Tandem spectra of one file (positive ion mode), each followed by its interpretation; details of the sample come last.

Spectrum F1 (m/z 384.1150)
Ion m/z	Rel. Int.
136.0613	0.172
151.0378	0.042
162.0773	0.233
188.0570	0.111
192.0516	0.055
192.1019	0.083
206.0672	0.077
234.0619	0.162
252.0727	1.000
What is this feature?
[M+H]+ of S-N6-succinyladenosine (C14H17N5O8); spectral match. O=C(O)CC(Nc1ncnc2c1ncn2C1OC(CO)C(O)C1O)C(=O)O. Retention 125 s.
Peaks:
  136.0613 C5H6N5+ protonated adenine
  162.0773 C7H8N5+
  188.0570 C8H6N5O+
  192.0516 C7H6N5O2+
  206.0672 C8H8N5O2+
  234.0619 C9H8N5O3+
  252.0727 C9H10N5O4+ (*n1cnc2c(NC(CC(=O)O)C(=O)O)ncnc21)

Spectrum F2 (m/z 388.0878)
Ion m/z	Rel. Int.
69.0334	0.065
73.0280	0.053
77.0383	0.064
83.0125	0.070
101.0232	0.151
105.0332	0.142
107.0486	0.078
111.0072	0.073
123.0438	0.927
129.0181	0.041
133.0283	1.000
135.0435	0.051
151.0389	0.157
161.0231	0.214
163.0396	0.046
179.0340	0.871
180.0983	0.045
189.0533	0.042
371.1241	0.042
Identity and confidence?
Ion formula C15H18NO11+; adduct and structure open. (p = 0.98). Retention 152 s.
Peaks:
  69.0334 C4H5O+
  73.0280 C3H5O2+
  77.0383 C6H5+
  83.0125 C4H3O2+
  101.0232 C4H5O3+
  105.0332 C7H5O+
  107.0486 C7H7O+
  111.0072 C5H3O3+
  123.0438 C7H7O2+
  129.0181 C5H5O4+
  133.0283 C8H5O2+
  135.0435 C8H7O2+
  151.0389 C8H7O3+
  161.0231 C9H5O3+
  163.0396 C9H7O3+
  179.0340 C9H7O4+

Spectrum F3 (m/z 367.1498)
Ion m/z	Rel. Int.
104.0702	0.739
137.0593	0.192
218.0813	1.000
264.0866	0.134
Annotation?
Best ion formula, uncertain: C17H23N2O7+. (p = 0.51). Retention 130 s.
Peaks:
  104.0702 C4H10NO2+
  137.0593 C8H9O2+
  218.0813 C12H12NO3+
  264.0866 C13H14NO5+

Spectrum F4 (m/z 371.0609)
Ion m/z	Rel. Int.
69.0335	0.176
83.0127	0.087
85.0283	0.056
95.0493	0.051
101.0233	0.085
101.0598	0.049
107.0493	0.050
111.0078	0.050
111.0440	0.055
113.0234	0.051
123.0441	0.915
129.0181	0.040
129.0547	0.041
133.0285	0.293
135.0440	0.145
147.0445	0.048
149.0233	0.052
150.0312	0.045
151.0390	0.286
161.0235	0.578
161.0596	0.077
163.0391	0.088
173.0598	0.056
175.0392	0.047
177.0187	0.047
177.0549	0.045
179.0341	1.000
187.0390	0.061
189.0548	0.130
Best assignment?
Ion formula C15H15O11+; adduct and structure open. (p = 0.99). Retention 152 s.
Peaks:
  69.0335 C4H5O+
  83.0127 C4H3O2+
  85.0283 C4H5O2+
  95.0493 C6H7O+
  101.0233 C4H5O3+
  101.0598 C5H9O2+
  107.0493 C7H7O+
  111.0078 C5H3O3+
  111.0440 C6H7O2+
  113.0234 C5H5O3+
  123.0441 C7H7O2+
  129.0181 C5H5O4+
  129.0547 C6H9O3+
  133.0285 C8H5O2+
  135.0440 C8H7O2+
  147.0445 C9H7O2+
  149.0233 C8H5O3+
  151.0390 C8H7O3+
  161.0235 C9H5O3+
  161.0596 C10H9O2+
  163.0391 C9H7O3+
  173.0598 C11H9O2+
  175.0392 C10H7O3+
  177.0187 C9H5O4+
  177.0549 C10H9O3+
  179.0341 C9H7O4+
  187.0390 C11H7O3+
  189.0548 C11H9O3+

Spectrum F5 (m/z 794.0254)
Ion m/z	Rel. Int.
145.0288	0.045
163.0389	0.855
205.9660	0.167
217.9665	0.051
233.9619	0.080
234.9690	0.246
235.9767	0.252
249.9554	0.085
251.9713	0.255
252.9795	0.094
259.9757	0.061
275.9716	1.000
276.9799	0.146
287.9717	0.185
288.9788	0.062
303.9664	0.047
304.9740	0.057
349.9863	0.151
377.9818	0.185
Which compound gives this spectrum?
No confident match or formula. Retention 90 s.

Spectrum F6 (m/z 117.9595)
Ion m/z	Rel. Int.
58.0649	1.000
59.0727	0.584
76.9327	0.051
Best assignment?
Unknown. Retention 134 s.

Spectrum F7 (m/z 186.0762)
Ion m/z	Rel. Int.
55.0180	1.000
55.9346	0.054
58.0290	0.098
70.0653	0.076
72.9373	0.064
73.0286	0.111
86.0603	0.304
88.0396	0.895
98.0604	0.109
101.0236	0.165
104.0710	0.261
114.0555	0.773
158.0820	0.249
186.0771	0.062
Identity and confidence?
Ion formula C8H12NO4+; adduct and structure open. (p = 1.00). Retention 117 s.
Peaks:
  55.0180 C3H3O+
  58.0290 C2H4NO+
  70.0653 C4H8N+
  73.0286 C3H5O2+
  86.0603 C4H8NO+
  88.0396 C3H6NO2+
  98.0604 C5H8NO+
  101.0236 C4H5O3+
  104.0710 C4H10NO2+
  114.0555 C5H8NO2+
  186.0771 C8H12NO4+ precursor

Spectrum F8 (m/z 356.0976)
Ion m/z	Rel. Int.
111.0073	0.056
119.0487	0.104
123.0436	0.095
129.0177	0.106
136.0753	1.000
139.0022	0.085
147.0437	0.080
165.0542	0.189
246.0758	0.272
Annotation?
Ion formula C15H18NO9+; adduct and structure open. (p = 1.00). Retention 166 s.
Peaks:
  111.0073 C5H3O3+
  119.0487 C8H7O+
  123.0436 C7H7O2+
  129.0177 C5H5O4+
  136.0753 C8H10NO+
  147.0437 C9H7O2+
  165.0542 C9H9O3+
  246.0758 C13H12NO4+

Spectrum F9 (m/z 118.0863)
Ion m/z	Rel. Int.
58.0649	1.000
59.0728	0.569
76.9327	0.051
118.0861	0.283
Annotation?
Ion formula C5H12NO2+; adduct and structure open. (p = 1.00). Retention 128 s.
Peaks:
  58.0649 C3H8N+
  118.0861 C5H12NO2+ precursor

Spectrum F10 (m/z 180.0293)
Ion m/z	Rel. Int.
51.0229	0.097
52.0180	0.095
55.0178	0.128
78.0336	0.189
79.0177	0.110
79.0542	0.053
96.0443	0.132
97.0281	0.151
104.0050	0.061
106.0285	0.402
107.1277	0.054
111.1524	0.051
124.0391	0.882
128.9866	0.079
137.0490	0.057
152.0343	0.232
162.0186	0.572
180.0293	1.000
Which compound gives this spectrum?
Ion formula C8H6NO4+; adduct and structure open. (p = 1.00). Retention 138 s.
Peaks:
  51.0229 C4H3+
  52.0180 C3H2N+
  55.0178 C3H3O+
  78.0336 C5H4N+
  79.0177 C5H3O+
  96.0443 C5H6NO+
  97.0281 C5H5O2+
  106.0285 C6H4NO+
  124.0391 C6H6NO2+
  152.0343 C7H6NO3+
  180.0293 C8H6NO4+ precursor

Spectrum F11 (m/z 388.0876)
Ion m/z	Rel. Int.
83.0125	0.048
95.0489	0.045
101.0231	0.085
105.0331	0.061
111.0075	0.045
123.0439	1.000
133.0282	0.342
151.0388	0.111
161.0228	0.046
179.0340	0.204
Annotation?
Ion formula C15H18NO11+; adduct and structure open. (p = 0.98). Retention 90 s.
Peaks:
  83.0125 C4H3O2+
  95.0489 C6H7O+
  101.0231 C4H5O3+
  105.0331 C7H5O+
  111.0075 C5H3O3+
  123.0439 C7H7O2+
  133.0282 C8H5O2+
  151.0388 C8H7O3+
  161.0228 C9H5O3+
  179.0340 C9H7O4+

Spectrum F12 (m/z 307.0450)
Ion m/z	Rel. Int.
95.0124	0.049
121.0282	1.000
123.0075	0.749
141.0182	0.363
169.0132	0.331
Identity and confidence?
Ion C14H11O8+, likely [M+H]+ of C14H10O8; structure open. (p = 0.93). Retention 121 s.
Peaks:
  95.0124 C5H3O2+
  121.0282 C7H5O2+
  141.0182 C6H5O4+
  169.0132 C7H5O5+

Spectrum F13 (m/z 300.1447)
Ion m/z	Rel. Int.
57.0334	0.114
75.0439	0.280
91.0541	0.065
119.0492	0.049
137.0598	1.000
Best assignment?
Ion formula C14H22NO6+; adduct and structure open. (p = 1.00). Retention 96 s.
Peaks:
  57.0334 C3H5O+
  75.0439 C3H7O2+
  91.0541 C7H7+
  119.0492 C8H7O+
  137.0598 C8H9O2+

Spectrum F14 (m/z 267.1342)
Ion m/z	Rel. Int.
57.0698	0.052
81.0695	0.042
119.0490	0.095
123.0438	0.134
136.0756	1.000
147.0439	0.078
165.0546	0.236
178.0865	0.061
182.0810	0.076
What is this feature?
Ion C13H19N2O4+, likely [M+H]+ of C13H18N2O4; structure open. (p = 0.91). Retention 107 s.
Peaks:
  57.0698 C4H9+
  81.0695 C6H9+
  119.0490 C8H7O+
  123.0438 C7H7O2+
  136.0756 C8H10NO+
  147.0439 C9H7O2+
  165.0546 C9H9O3+
  178.0865 C10H12NO2+
  182.0810 C9H12NO3+
Structure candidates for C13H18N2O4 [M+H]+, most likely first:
  17% CCOC(=O)CNC(=O)C(N)Cc1ccc(O)cc1
  83% not listed

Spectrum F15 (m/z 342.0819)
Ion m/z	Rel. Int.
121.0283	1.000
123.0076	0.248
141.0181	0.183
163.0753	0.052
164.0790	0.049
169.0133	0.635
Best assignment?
Best ion formula, uncertain: C14H16NO9+. (p = 0.79). Retention 122 s.
Peaks:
  121.0283 C7H5O2+
  141.0181 C6H5O4+
  163.0753 C10H11O2+
  169.0133 C7H5O5+

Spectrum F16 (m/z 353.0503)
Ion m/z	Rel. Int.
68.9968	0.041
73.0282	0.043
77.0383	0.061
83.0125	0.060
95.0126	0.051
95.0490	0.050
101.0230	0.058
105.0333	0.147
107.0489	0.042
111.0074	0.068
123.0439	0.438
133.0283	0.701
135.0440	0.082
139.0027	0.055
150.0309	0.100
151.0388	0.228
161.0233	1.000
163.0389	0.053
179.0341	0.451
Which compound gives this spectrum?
Ion formula C15H13O10+; adduct and structure open. Likely class: Coumarins and derivatives. (p = 0.95). Retention 152 s.
Peaks:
  68.9968 C3HO2+
  73.0282 C3H5O2+
  77.0383 C6H5+
  83.0125 C4H3O2+
  95.0126 C5H3O2+
  95.0490 C6H7O+
  101.0230 C4H5O3+
  105.0333 C7H5O+
  107.0489 C7H7O+
  111.0074 C5H3O3+
  123.0439 C7H7O2+
  133.0283 C8H5O2+
  135.0440 C8H7O2+
  150.0309 C8H6O3+•
  151.0388 C8H7O3+
  161.0233 C9H5O3+
  163.0389 C9H7O3+
  179.0341 C9H7O4+

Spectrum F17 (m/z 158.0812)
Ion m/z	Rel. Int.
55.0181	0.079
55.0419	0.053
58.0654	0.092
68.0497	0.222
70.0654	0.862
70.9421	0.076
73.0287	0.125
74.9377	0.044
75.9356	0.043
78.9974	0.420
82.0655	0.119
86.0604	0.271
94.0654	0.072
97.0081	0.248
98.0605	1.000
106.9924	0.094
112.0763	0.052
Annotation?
Ion formula C7H12NO3+; adduct and structure open. (p = 1.00). Retention 98 s.
Peaks:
  55.0181 C3H3O+
  58.0654 C3H8N+
  68.0497 C4H6N+
  70.0654 C4H8N+
  73.0287 C3H5O2+
  82.0655 C5H8N+
  86.0604 C4H8NO+
  94.0654 C6H8N+
  98.0605 C5H8NO+
  112.0763 C6H10NO+

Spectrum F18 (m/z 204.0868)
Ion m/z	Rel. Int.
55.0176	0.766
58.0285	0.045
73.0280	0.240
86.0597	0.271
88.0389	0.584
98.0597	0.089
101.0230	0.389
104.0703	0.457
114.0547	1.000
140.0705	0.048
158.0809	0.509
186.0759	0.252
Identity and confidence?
Ion formula C8H14NO5+; adduct and structure open. (p = 1.00). Retention 117 s.
Peaks:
  55.0176 C3H3O+
  58.0285 C2H4NO+
  73.0280 C3H5O2+
  86.0597 C4H8NO+
  88.0389 C3H6NO2+
  98.0597 C5H8NO+
  101.0230 C4H5O3+
  104.0703 C4H10NO2+
  114.0547 C5H8NO2+
  140.0705 C7H10NO2+
  158.0809 C7H12NO3+
  186.0759 C8H12NO4+

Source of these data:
Species: Piper
Instrument: Orbitrap ID-X
Study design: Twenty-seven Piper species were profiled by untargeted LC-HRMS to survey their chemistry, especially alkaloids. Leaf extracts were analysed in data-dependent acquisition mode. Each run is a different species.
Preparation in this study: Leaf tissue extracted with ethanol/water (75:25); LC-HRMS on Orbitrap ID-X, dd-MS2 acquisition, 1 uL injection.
Extract: ethanol/water 75:25
Material: leaf
Method: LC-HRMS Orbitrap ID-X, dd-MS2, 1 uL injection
Dataset: Piper Plants LC-HRMS Screening
Tags: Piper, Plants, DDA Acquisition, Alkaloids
